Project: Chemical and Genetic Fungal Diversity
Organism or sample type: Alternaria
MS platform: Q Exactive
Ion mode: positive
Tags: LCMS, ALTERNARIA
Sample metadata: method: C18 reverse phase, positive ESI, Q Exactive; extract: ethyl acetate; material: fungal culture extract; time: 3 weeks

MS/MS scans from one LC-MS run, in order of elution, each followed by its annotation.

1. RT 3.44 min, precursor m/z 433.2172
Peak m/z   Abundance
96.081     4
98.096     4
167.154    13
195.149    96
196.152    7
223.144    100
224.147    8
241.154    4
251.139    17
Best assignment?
No annotation.

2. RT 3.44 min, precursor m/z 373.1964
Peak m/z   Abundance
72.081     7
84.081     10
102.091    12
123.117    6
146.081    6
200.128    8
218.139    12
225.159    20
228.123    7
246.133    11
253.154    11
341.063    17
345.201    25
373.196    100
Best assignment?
Composition C17H29N2O7+; not identified further. (p = 0.93).
Peak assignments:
- 373.196 precursor
- 345.201 C16H29N2O6+
- 253.154 C13H21N2O3+
- 246.133 C11H20NO5+
- 228.123 C11H18NO4+
- 225.159 C12H21N2O2+
- 218.139 C10H20NO4+
- 200.128 C10H18NO3+
- 146.081 C6H12NO3+
- 123.117 C9H15+
- 102.091 C5H12NO+
- 84.081 C5H10N+
- 72.081 C4H10N+

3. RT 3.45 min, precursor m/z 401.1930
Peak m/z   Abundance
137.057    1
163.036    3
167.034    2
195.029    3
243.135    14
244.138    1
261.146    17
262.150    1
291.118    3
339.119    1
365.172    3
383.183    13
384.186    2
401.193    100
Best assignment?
Ion C21H30NaO6+, likely [M+Na]+ of C21H30O6; structure open. (p = 0.95).
Peak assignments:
- 401.193 precursor
- 383.183 C21H28NaO5+
- 261.146 C14H22NaO3+
- 243.135 C14H20NaO2+
- 195.029 C9H7O5+
- 167.034 C8H7O4+
- 163.036 C7H8NaO3+
- 137.057 C6H10NaO2+
Structure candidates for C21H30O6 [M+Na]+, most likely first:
- 0.07 CC1CC(=O)C2=C(O1)OC1(C)CCC3(O)C(C)(C)C(O)CC(=O)C3(C)C1C2
- 0.04 C=CC1(C)C2CC3=C(OC(C)CC3=O)OC2(C)CCC1(O)C(C)(C)C(=O)O
- 0.03 CC1CC(=O)C2=C(O1)OC1(C)C(O)CC3C(C)(C)C(O)CC(=O)C3(C)C1C2
- 0.86 none of these

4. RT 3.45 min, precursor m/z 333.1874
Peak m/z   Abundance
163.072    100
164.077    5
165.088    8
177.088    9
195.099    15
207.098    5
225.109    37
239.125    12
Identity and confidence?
Ion C12H25N6O5+, likely [M+H]+ of C12H24N6O5; structure open. (p = 0.98).
Peak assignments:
- 239.125 C9H15N6O2+
- 177.088 C7H9N6+
- 165.088 C6H9N6+
- 163.072 C6H7N6+
Structure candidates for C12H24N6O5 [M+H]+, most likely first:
- 0.47 COCN(COC)c1nc(NCO)nc(N(COC)COC)n1
- 0.30 COCNc1nc(N(CO)COC)nc(N(COC)COC)n1
- 0.23 none of these

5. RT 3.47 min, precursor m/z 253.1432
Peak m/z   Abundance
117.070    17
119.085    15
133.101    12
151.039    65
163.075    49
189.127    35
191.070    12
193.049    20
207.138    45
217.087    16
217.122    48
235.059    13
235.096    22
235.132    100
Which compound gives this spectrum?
Ion C14H21O4+, likely [M+H]+ of C14H20O4; structure open. (p = 0.94).
Peak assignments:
- 235.132 C14H19O3+
- 217.122 C14H17O2+
- 207.138 C13H19O2+
- 191.070 C11H11O3+
- 189.127 C13H17O+
- 163.075 C10H11O2+
- 151.039 C8H7O3+
- 133.101 C10H13+
- 119.085 C9H11+
- 117.070 C9H9+

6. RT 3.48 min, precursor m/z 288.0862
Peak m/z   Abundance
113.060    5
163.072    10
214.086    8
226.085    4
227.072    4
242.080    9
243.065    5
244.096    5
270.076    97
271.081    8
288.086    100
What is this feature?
Ion C15H14NO5+, likely [M+H]+ of C15H13NO5; structure open. (p = 0.83).
Peak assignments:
- 288.086 precursor
- 270.076 C15H12NO4+
- 244.096 C14H14NO3+
- 243.065 C14H11O4+
- 242.080 C14H12NO3+
- 226.085 C14H12NO2+
- 214.086 C13H12NO2+
- 113.060 C6H9O2+

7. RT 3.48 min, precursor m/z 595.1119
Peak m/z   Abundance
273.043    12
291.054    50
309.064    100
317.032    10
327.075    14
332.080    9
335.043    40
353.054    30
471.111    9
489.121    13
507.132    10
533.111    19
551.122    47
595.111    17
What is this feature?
No annotation.

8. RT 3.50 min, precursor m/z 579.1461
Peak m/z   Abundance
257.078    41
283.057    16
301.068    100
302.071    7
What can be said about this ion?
Composition C28H28NaO12+; not identified further. (p = 0.97).
Peak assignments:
- 301.068 C14H14NaO6+
- 283.057 C14H12NaO5+
- 257.078 C13H14NaO4+

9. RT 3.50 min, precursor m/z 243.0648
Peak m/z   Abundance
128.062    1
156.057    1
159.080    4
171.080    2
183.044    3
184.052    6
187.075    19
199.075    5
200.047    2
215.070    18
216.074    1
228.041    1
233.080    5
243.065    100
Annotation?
Composition C14H11O4+; not identified further. (p = 1.00).
Peak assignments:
- 243.065 precursor
- 215.070 C13H11O3+
- 200.047 C12H8O3+•
- 199.075 C13H11O2+
- 187.075 C12H11O2+
- 184.052 C12H8O2+•
- 183.044 C12H7O2+
- 171.080 C12H11O+
- 159.080 C11H11O+

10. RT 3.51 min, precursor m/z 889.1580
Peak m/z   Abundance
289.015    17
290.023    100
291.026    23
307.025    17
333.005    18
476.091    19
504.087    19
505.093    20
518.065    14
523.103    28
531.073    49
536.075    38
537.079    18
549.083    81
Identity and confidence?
Unassigned.

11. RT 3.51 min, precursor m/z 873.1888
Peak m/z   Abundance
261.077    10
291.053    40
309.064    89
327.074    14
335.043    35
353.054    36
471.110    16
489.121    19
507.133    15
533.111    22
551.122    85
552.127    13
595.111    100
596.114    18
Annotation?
Unknown.

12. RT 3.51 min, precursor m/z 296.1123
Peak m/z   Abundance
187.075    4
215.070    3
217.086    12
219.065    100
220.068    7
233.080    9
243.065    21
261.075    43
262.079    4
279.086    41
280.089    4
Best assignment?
Ion C14H18NO6+, likely [M+NH4]+ of C14H14O6; structure open. (p = 0.99).
Peak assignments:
- 279.086 C14H15O6+
- 261.075 C14H13O5+
- 243.065 C14H11O4+
- 233.080 C13H13O4+
- 219.065 C12H11O4+
- 217.086 C13H13O3+

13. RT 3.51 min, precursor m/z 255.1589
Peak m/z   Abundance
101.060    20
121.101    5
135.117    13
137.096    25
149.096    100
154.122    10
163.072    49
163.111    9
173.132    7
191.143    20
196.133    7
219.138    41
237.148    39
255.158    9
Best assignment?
Ion C14H23O4+, likely [M+H]+ of C14H22O4; structure open. (p = 0.95).
Peak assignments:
- 255.158 precursor
- 237.148 C14H21O3+
- 219.138 C14H19O2+
- 191.143 C13H19O+
- 173.132 C13H17+
- 163.111 C11H15O+
- 149.096 C10H13O+
- 137.096 C9H13O+
- 135.117 C10H15+
- 121.101 C9H13+
- 101.060 C5H9O2+

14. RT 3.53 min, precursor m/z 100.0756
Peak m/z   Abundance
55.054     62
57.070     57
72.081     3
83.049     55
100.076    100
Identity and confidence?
Composition C5H10NO+; not identified further. (p = 1.00).
Peak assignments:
- 100.076 precursor
- 83.049 C5H7O+
- 72.081 C4H10N+
- 57.070 C4H9+
- 55.054 C4H7+

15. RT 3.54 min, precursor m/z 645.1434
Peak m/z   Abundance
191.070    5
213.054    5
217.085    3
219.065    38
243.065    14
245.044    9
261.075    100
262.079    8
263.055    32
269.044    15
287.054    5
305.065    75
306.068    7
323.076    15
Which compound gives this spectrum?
Composition C30H29O16+; not identified further. (p = 0.94).
Peak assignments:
- 323.076 C15H15O8+
- 305.065 C15H13O7+
- 287.054 C15H11O6+
- 269.044 C15H9O5+
- 263.055 C13H11O6+
- 261.075 C14H13O5+
- 245.044 C13H9O5+
- 243.065 C14H11O4+
- 219.065 C12H11O4+
- 213.054 C13H9O3+
- 191.070 C11H11O3+

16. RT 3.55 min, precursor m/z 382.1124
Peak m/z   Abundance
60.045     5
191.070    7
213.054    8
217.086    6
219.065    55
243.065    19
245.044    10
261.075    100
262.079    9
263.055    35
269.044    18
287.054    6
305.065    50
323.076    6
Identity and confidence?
Ion C17H20NO9+, likely [M+NH4]+ of C17H16O9; structure open. (p = 0.93).
Peak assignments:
- 323.076 C15H15O8+
- 305.065 C15H13O7+
- 287.054 C15H11O6+
- 269.044 C15H9O5+
- 263.055 C13H11O6+
- 261.075 C14H13O5+
- 245.044 C13H9O5+
- 243.065 C14H11O4+
- 219.065 C12H11O4+
- 217.086 C13H13O3+
- 213.054 C13H9O3+
- 191.070 C11H11O3+

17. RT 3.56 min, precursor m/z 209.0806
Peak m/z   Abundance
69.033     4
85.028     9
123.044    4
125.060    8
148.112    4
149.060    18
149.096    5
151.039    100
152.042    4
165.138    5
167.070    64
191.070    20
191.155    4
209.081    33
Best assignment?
Composition C11H13O4+; not identified further. (p = 1.00).
Peak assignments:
- 209.081 precursor
- 191.070 C11H11O3+
- 167.070 C9H11O3+
- 151.039 C8H7O3+
- 149.060 C9H9O2+
- 125.060 C7H9O2+
- 85.028 C4H5O2+

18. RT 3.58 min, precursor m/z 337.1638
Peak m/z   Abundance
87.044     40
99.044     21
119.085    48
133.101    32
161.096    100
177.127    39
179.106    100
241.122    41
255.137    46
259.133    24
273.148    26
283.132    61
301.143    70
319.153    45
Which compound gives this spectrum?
Ion C18H25O6+, likely [M+H]+ of C18H24O6; structure open. (p = 0.80).
Peak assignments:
- 319.153 C18H23O5+
- 301.143 C18H21O4+
- 283.132 C18H19O3+
- 273.148 C17H21O3+
- 259.133 C16H19O3+
- 255.137 C17H19O2+
- 241.122 C16H17O2+
- 179.106 C11H15O2+
- 177.127 C12H17O+
- 161.096 C11H13O+
- 133.101 C10H13+
- 119.085 C9H11+
- 99.044 C5H7O2+
- 87.044 C4H7O2+

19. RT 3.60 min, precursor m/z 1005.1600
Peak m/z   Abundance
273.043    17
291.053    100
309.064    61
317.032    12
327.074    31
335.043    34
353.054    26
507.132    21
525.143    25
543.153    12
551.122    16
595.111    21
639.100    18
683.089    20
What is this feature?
Unassigned.

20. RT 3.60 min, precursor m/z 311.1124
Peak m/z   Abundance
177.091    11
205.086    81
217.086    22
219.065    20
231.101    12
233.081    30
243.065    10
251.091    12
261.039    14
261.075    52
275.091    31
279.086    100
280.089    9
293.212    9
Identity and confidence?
Composition C15H19O7+; not identified further. (p = 1.00).
Peak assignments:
- 279.086 C14H15O6+
- 275.091 C15H15O5+
- 261.075 C14H13O5+
- 251.091 C13H15O5+
- 243.065 C14H11O4+
- 233.081 C13H13O4+
- 231.101 C14H15O3+
- 219.065 C12H11O4+
- 217.086 C13H13O3+
- 205.086 C12H13O3+
- 177.091 C11H13O2+

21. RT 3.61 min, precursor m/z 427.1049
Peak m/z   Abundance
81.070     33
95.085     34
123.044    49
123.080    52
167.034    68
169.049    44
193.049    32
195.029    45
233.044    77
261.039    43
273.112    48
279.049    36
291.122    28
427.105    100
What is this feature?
Composition C19H23O9S+; not identified further. (p = 0.99).
Peak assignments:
- 427.105 precursor
- 291.122 C16H19O5+
- 279.049 C13H11O7+
- 273.112 C16H17O4+
- 261.039 C13H9O6+
- 233.044 C12H9O5+
- 195.029 C9H7O5+
- 193.049 C10H9O4+
- 169.049 C8H9O4+
- 167.034 C8H7O4+
- 123.080 C8H11O+
- 123.044 C7H7O2+
- 95.085 C7H11+
- 81.070 C6H9+

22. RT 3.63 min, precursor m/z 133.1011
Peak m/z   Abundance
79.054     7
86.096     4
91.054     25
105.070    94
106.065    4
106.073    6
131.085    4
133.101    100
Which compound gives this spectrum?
Composition C10H13+; not identified further. (p = 1.00).
Peak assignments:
- 133.101 precursor
- 105.070 C8H9+
- 91.054 C7H7+
- 79.054 C6H7+

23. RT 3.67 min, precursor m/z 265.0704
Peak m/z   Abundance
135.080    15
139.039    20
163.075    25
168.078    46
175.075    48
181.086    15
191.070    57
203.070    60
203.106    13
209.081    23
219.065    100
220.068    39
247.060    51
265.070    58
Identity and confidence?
Composition C13H13O6+; not identified further. (p = 1.00).
Peak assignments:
- 265.070 precursor
- 247.060 C13H11O5+
- 219.065 C12H11O4+
- 209.081 C11H13O4+
- 203.070 C12H11O3+
- 191.070 C11H11O3+
- 181.086 C10H13O3+
- 175.075 C11H11O2+
- 163.075 C10H11O2+
- 139.039 C7H7O3+
- 135.080 C9H11O+

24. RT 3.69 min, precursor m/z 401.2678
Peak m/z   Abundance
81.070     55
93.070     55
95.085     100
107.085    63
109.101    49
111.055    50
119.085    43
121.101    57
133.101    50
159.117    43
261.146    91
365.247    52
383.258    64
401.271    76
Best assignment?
Composition C25H37O4+; not identified further. (p = 1.00).
Peak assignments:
- 401.271 precursor
- 383.258 C25H35O3+
- 365.247 C25H33O2+
- 159.117 C12H15+
- 133.101 C10H13+
- 121.101 C9H13+
- 119.085 C9H11+
- 109.101 C8H13+
- 107.085 C8H11+
- 95.085 C7H11+
- 93.070 C7H9+
- 81.070 C6H9+

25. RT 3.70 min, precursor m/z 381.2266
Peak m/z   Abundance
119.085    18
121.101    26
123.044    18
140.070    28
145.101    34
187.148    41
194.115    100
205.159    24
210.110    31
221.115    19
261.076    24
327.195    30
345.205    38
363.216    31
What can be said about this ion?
Tentative composition C21H33O6+. (p = 0.80).
Peak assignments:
- 363.216 C21H31O5+
- 345.205 C21H29O4+
- 327.195 C21H27O3+
- 205.159 C14H21O+
- 187.148 C14H19+
- 145.101 C11H13+
- 123.044 C7H7O2+
- 121.101 C9H13+
- 119.085 C9H11+

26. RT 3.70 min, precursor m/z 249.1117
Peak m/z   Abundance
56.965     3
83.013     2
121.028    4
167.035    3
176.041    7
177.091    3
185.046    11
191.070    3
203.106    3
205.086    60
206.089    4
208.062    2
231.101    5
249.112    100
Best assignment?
Ion C14H17O4+, likely [M+H]+ of C14H16O4; structure open. (p = 0.94).
Peak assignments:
- 249.112 precursor
- 231.101 C14H15O3+
- 205.086 C12H13O3+
- 203.106 C13H15O2+
- 191.070 C11H11O3+
- 177.091 C11H13O2+
- 121.028 C7H5O2+

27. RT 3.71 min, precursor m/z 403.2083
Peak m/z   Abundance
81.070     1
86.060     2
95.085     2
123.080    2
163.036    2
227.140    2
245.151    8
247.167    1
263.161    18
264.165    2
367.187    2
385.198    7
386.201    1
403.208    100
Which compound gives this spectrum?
Ion C21H32NaO6+, likely [M+Na]+ of C21H32O6; structure open. (p = 0.91).
Peak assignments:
- 403.208 precursor
- 385.198 C21H30NaO5+
- 263.161 C14H24NaO3+
- 247.167 C14H24NaO2+
- 245.151 C14H22NaO2+
- 227.140 C14H20NaO+
- 163.036 C7H8NaO3+
- 123.080 C8H11O+
- 95.085 C7H11+
- 81.070 C6H9+

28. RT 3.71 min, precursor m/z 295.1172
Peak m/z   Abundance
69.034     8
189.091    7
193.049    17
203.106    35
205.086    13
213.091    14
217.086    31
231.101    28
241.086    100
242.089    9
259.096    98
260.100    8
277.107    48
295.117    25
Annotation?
Composition C15H19O6+; not identified further. (p = 1.00).
Peak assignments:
- 295.117 precursor
- 277.107 C15H17O5+
- 259.096 C15H15O4+
- 241.086 C15H13O3+
- 231.101 C14H15O3+
- 217.086 C13H13O3+
- 213.091 C14H13O2+
- 205.086 C12H13O3+
- 203.106 C13H15O2+
- 193.049 C10H9O4+
- 189.091 C12H13O2+
- 69.034 C4H5O+

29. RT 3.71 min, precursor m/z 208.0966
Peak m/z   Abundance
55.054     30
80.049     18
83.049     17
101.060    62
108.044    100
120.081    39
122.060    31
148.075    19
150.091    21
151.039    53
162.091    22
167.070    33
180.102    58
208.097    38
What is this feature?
Composition C11H14NO3+; not identified further. (p = 0.99).
Peak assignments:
- 208.097 precursor
- 180.102 C10H14NO2+
- 167.070 C9H11O3+
- 162.091 C10H12NO+
- 151.039 C8H7O3+
- 150.091 C9H12NO+
- 148.075 C9H10NO+
- 122.060 C7H8NO+
- 120.081 C8H10N+
- 108.044 C6H6NO+
- 101.060 C5H9O2+
- 83.049 C5H7O+
- 80.049 C5H6N+
- 55.054 C4H7+
Structure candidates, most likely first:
- 0.06 5-[2-formyl-5-(hydroxymethyl)pyrrol-1-yl]pentanoic acid, O=Cc1ccc(CO)n1CCCCC(=O)O as [M+H-H2O]+ (in silico)
- 0.06 CC(C)C1C(=O)OCc2ccc(C=O)n21 as [M+H]+
- 0.03 CC(CC(=O)O)Cn1c(C=O)ccc1CO as [M+H-H2O]+ (in silico)
- 0.85 none of these

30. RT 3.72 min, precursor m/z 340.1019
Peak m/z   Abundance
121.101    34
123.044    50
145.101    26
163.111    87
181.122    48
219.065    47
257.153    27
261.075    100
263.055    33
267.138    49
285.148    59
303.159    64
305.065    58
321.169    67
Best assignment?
Ion C15H18NO8+, likely [M+NH4]+ of C15H14O8; structure open. (p = 0.95).
Peak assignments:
- 305.065 C15H13O7+
- 263.055 C13H11O6+
- 261.075 C14H13O5+
- 219.065 C12H11O4+
- 163.111 C11H15O+
- 145.101 C11H13+
- 123.044 C7H7O2+
- 121.101 C9H13+
